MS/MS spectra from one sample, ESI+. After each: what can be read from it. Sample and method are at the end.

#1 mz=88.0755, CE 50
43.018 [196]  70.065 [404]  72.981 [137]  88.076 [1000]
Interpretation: C4H10NO+; most likely C4H9NO as [M+H]+. No structure assigned. Estimated probability 0.94. Retention time: 154 s.
Possible structures for C4H9NO [M+H]+ (probability): 2-(1-Aziridinyl)ethanol, OCCN1CC1: 0.32 | 3-aminobut-3-en-2-ol, C=C(N)C(C)O: 0.06 | (1-methylaziridin-2-yl)methanol, CN1CC1CO: 0.04 | not listed: 0.58
Peak formulas, by exact mass: 43.018: C2H3O+ | 70.065: C4H8N+ | 88.076: precursor

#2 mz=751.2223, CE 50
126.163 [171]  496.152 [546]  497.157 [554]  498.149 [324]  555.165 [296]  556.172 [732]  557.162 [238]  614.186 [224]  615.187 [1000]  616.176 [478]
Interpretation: Unknown. Retention time: 154 s.

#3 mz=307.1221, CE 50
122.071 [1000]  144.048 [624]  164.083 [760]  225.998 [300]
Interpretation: C14H19N4O2S+; most likely C14H19N4O2S as [M]+. No structure assigned. Likely class: Diazines. Estimated probability 0.98. Retention time: 154 s.
Possible structures for C14H19N4O2S [M]+ (probability): CC(=O)Nc1nc(C)ncc1C[n+]1csc(CCO)c1C (in silico): 0.20 | CC(=O)OCCc1sc[n+](Cc2cnc(C)nc2N)c1C: 0.09 | CC(=O)Nc1ccc(C[n+]2csc(CCO)c2C)c(N)n1: 0.03 | not listed: 0.68
Peak formulas, by exact mass: 122.071: C6H8N3+ | 144.048: C6H10NOS+ | 164.083: C8H10N3O+

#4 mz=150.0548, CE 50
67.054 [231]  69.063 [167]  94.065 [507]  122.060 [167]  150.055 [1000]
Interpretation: Composition C8H8NO2+; not identified further. Estimated probability 1.00. Retention time: 154 s.
Possible structures for C8H9NO3 [M+H-H2O]+ (probability): Pyridoxal, Cc1ncc(CO)c(C=O)c1O: 0.10 | not listed: 0.90
Peak formulas, by exact mass: 67.054: C5H7+ | 94.065: C6H8N+ | 122.060: C7H8NO+ | 150.055: precursor

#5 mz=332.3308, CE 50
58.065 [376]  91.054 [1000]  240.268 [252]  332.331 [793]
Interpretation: [M]+ of C23H42N: Benzyl-dimethyl-tetradecylammonium, CCCCCCCCCCCCCC[N+](C)(C)Cc1ccccc1, or an isomer much like it. Likely class: Benzene and substituted derivatives. Estimated probability 0.97. Retention time: 154 s.
Possible structures for C23H42N [M]+ (probability): Benzyl-dimethyl-tetradecylammonium, CCCCCCCCCCCCCC[N+](C)(C)Cc1ccccc1: 0.97 | not listed: 0.03
Peak formulas, by exact mass: 58.065: C3H8N+ | 91.054: C7H7+ | 240.268: C16H34N+ | 332.331: precursor

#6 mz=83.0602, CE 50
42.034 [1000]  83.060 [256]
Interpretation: Composition C4H7N2+; not identified further. Estimated probability 1.00. Retention time: 155 s.
Peak formulas, by exact mass: 42.034: C2H4N+ | 83.060: precursor

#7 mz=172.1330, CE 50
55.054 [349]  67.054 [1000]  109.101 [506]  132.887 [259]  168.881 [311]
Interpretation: Composition C9H18NO2+; not identified further. Estimated probability 1.00. Retention time: 155 s.
Peak formulas, by exact mass: 55.054: C4H7+ | 67.054: C5H7+ | 109.101: C8H13+

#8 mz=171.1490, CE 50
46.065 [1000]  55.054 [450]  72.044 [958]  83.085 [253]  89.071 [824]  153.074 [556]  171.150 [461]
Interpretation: Best structure, with high confidence: 3-Cyclohexyl-1,1-dimethylurea, CN(C)C(=O)NC1CCCCC1 (C9H18N2O, [M+H]+). Estimated probability 0.91. Retention time: 155 s.
Possible structures for C9H18N2O [M+H]+ (probability): 3-Cyclohexyl-1,1-dimethylurea, CN(C)C(=O)NC1CCCCC1: 0.91 | not listed: 0.09
Peak formulas, by exact mass: 46.065: C2H8N+ | 55.054: C4H7+ | 72.044: C3H6NO+ | 83.085: C6H11+ (*C1CCCCC1) | 89.071: C3H9N2O+ | 171.150: precursor

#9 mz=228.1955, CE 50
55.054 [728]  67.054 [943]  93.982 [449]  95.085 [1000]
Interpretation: Composition C13H26NO2+; not identified further. Estimated probability 1.00. Retention time: 155 s.
Peak formulas, by exact mass: 55.054: C4H7+ | 67.054: C5H7+ | 95.085: C7H11+

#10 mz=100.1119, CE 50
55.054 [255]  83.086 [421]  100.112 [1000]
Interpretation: Composition C6H14N+; not identified further. Estimated probability 1.00. Retention time: 155 s.
Peak formulas, by exact mass: 55.054: C4H7+ | 83.086: C6H11+ | 100.112: precursor

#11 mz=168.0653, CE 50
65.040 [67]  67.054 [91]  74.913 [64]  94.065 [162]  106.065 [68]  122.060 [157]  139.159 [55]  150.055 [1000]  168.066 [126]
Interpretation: C8H10NO3+; most likely C8H9NO3 as [M+H]+. No structure assigned. Likely class: Pyridines and derivatives. Estimated probability 1.00. Retention time: 155 s.
Possible structures for C8H9NO3 [M+H]+ (probability): Pyridoxal, Cc1ncc(CO)c(C=O)c1O: 0.15 | not listed: 0.85
Peak formulas, by exact mass: 67.054: C5H7+ | 94.065: C6H8N+ | 106.065: C7H8N+ | 122.060: C7H8NO+ | 150.055: C8H8NO2+ | 168.066: precursor

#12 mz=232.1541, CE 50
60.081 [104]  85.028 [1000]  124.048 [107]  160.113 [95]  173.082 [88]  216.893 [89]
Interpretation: Fragments are those of a acylcarnitine. Mass fits CAR 4:0, C11H21NO4, as [M+H]+. Retention time: 156 s.
Peak formulas, by exact mass: 60.081: C3H10N+ | 85.028: C4H5O2+ | 173.082: C8H13O4+

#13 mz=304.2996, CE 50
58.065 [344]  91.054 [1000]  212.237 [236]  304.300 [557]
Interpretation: [M]+ of C21H38N: Benzododecinium, CCCCCCCCCCCC[N+](C)(C)Cc1ccccc1, or an isomer much like it. Likely class: Benzene and substituted derivatives. Estimated probability 0.97. Retention time: 156 s.
Possible structures for C21H38N [M]+ (probability): Benzododecinium, CCCCCCCCCCCC[N+](C)(C)Cc1ccccc1: 0.97 | not listed: 0.03
Peak formulas, by exact mass: 58.065: C3H8N+ | 91.054: C7H7+ | 212.237: C14H30N+ | 304.300: precursor

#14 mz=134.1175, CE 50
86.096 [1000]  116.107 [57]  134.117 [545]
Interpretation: Composition C6H16NO2+; not identified further. Likely class: Organonitrogen compounds. Estimated probability 1.00. Retention time: 157 s.
Peak formulas, by exact mass: 86.096: C5H12N+ | 116.107: C6H14NO+ | 134.117: precursor

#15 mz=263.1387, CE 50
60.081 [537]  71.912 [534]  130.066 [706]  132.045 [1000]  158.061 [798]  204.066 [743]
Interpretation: Composition C14H19N2O3+; not identified further. Estimated probability 1.00. Retention time: 158 s.
Possible structures for C14H18N2O3 [M]+ (probability): C[N+](C)(C)C(Cc1c[nH]c2ccc(O)cc12)C(=O)[O-]: 0.30 | not listed: 0.70
Peak formulas, by exact mass: 60.081: C3H10N+ | 132.045: C8H6NO+ | 204.066: C11H10NO3+

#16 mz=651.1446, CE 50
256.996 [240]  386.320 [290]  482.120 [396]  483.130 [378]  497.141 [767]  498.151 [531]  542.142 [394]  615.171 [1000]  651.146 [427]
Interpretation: No annotation. Retention time: 158 s.

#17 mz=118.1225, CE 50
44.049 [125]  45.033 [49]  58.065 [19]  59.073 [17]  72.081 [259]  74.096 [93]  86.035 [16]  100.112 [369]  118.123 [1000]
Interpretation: Level 2: N,N-Diethylethanolamine | C6H15NO | [M+H]+ | CCN(CC)CCO. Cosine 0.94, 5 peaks. Retention time: 158 s.
Peak formulas, by exact mass: 44.049: C2H6N+ | 45.033: C2H5O+ | 72.081: C4H10N+ | 74.096: C4H12N+ | 100.112: C6H14N+ | 118.123: precursor

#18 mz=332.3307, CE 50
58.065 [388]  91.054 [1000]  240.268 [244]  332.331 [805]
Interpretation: [M]+ of C23H42N: Benzyl-dimethyl-tetradecylammonium, CCCCCCCCCCCCCC[N+](C)(C)Cc1ccccc1, or an isomer much like it. Likely class: Benzene and substituted derivatives. Estimated probability 0.97. Retention time: 159 s.
Possible structures for C23H42N [M]+ (probability): Benzyl-dimethyl-tetradecylammonium, CCCCCCCCCCCCCC[N+](C)(C)Cc1ccccc1: 0.97 | not listed: 0.03
Peak formulas, by exact mass: 58.065: C3H8N+ | 91.054: C7H7+ | 240.268: C16H34N+ | 332.331: precursor

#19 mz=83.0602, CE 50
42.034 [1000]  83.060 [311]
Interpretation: Composition C4H7N2+; not identified further. Estimated probability 1.00. Retention time: 159 s.
Peak formulas, by exact mass: 42.034: C2H4N+ | 83.060: precursor

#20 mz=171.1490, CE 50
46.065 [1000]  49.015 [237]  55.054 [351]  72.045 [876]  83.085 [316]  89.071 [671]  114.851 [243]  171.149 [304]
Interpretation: Best structure, with high confidence: 3-Cyclohexyl-1,1-dimethylurea, CN(C)C(=O)NC1CCCCC1 (C9H18N2O, [M+H]+). Estimated probability 0.92. Retention time: 159 s.
Possible structures for C9H18N2O [M+H]+ (probability): 3-Cyclohexyl-1,1-dimethylurea, CN(C)C(=O)NC1CCCCC1: 0.92 | not listed: 0.08
Peak formulas, by exact mass: 46.065: C2H8N+ | 55.054: C4H7+ | 72.045: C3H6NO+ | 83.085: C6H11+ (*C1CCCCC1) | 89.071: C3H9N2O+ | 171.149: precursor

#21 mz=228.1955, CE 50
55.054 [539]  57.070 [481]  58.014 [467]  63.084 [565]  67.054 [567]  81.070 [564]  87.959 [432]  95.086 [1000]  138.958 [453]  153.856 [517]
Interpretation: Composition C13H26NO2+; not identified further. Estimated probability 1.00. Retention time: 159 s.
Peak formulas, by exact mass: 55.054: C4H7+ | 57.070: C4H9+ | 67.054: C5H7+ | 81.070: C6H9+ | 95.086: C7H11+

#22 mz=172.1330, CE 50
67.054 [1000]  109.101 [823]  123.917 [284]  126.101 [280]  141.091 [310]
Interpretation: Composition C9H18NO2+; not identified further. Estimated probability 1.00. Retention time: 159 s.
Peak formulas, by exact mass: 67.054: C5H7+ | 109.101: C8H13+ | 141.091: C8H13O2+

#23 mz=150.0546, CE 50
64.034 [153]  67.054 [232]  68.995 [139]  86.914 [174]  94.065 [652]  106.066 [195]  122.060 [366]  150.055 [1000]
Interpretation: Composition C8H8NO2+; not identified further. Estimated probability 1.00. Retention time: 159 s.
Possible structures for C8H9NO3 [M+H-H2O]+ (probability): Pyridoxal, Cc1ncc(CO)c(C=O)c1O: 0.18 | not listed: 0.82
Peak formulas, by exact mass: 67.054: C5H7+ | 94.065: C6H8N+ | 122.060: C7H8NO+ | 150.055: precursor

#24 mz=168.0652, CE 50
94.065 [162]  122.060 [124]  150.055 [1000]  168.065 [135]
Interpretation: C8H10NO3+; most likely C8H9NO3 as [M+H]+. No structure assigned. Likely class: Pyridines and derivatives. Estimated probability 1.00. Retention time: 160 s.
Possible structures for C8H9NO3 [M+H]+ (probability): Pyridoxal, Cc1ncc(CO)c(C=O)c1O: 0.15 | not listed: 0.85
Peak formulas, by exact mass: 94.065: C6H8N+ | 122.060: C7H8NO+ | 150.055: C8H8NO2+ | 168.065: precursor

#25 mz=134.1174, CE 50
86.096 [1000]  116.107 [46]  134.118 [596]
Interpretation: Composition C6H16NO2+; not identified further. Likely class: Organonitrogen compounds. Estimated probability 1.00. Retention time: 161 s.
Peak formulas, by exact mass: 86.096: C5H12N+ | 116.107: C6H14NO+ | 134.118: precursor

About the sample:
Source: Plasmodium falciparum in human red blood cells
Mass spectrometer: Thermo Orbitrap Exploris 240
Health: infected
Strain: PfD7-GFP
Time: 12 h
Dose: 41 µM
Material: red blood cells
Sample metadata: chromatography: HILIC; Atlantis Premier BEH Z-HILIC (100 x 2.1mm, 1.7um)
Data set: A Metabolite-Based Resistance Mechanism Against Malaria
